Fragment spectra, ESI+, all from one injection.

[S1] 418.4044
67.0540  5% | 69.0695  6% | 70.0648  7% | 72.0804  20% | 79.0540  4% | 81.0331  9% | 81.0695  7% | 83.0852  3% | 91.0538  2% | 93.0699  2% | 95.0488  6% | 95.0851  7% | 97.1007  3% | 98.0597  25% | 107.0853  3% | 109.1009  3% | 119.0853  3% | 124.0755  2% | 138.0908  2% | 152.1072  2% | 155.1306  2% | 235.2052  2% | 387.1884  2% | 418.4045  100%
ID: Peaks explained: 98.0597 C5H8NO+, 95.0851 C7H11+, 81.0331 C5H5O+, 72.0804 C4H10N+. Composition C28H52NO+; not identified further. Class: Pyrrolidines. tR 17.4 min.

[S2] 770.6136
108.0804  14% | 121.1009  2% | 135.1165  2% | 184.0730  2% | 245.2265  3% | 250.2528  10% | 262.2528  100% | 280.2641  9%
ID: Fragment formulas: 280.2641 C18H34NO+, 262.2528 C18H32N+, 250.2528 C17H32N+, 108.0804 C7H10N+. [M+H]+ of HexCer 38:2;O3, C44H83NO9. tR 17.9 min.

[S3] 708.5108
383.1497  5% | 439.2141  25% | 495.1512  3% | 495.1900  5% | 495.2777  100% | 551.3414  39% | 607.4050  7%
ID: Unknown. tR 17.4 min.

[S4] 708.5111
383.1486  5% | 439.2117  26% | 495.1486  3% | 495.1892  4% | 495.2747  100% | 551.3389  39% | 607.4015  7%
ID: Unknown. tR 18.4 min.

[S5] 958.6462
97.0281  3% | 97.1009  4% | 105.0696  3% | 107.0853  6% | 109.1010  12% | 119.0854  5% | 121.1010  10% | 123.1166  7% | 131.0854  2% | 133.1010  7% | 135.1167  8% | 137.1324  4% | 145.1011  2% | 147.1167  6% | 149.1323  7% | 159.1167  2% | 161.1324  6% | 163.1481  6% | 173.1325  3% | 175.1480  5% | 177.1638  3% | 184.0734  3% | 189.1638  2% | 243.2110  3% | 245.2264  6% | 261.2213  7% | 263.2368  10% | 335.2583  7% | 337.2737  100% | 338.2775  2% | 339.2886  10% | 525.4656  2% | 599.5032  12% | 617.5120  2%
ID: Assigned ions: 599.5032 C39H67O4+, 337.2737 C21H37O3+, 109.1010 C8H13+. Lipid: DGDG 18:2_18:2 (C51H88O15, [M+NH4]+). tR 18.5 min.

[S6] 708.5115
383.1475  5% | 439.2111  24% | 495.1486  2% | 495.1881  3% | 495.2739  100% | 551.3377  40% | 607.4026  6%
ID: No annotation. tR 17.7 min.

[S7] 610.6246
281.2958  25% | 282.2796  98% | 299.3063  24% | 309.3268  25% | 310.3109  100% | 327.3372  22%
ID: Composition C38H80N3O2+; not identified further. Another ion of the same compound would help confirm this. tR 17.6 min.

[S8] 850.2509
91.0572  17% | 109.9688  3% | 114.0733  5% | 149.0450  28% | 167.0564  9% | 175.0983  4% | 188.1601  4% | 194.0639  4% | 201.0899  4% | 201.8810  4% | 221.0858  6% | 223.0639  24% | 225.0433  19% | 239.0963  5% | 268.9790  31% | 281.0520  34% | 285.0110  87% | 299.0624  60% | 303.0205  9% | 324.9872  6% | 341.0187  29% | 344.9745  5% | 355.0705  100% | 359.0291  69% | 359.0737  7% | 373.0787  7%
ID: Unknown. tR 18.3 min.

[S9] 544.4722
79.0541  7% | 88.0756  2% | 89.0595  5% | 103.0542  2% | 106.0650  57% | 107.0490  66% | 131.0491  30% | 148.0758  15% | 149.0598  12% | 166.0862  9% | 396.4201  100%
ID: Fragment formulas: 396.4201 C26H54NO+, 107.0490 C7H7O+, 106.0650 C7H8N+. Formula C35H61NO3 ([M+H]+), rings plus double bonds: 6. No structure assigned. tR 17.6 min.

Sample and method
Species: Piper
Mass spectrometer: Orbitrap ID-X
Preparation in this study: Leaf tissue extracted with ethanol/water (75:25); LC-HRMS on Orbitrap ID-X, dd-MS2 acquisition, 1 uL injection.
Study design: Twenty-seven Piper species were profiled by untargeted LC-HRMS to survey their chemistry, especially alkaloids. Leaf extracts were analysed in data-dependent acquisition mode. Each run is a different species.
Sample: material: leaf; extract: ethanol/water 75:25; method: LC-HRMS Orbitrap ID-X, dd-MS2, 1 uL injection
Data set: Piper Plants LC-HRMS Screening
Keywords: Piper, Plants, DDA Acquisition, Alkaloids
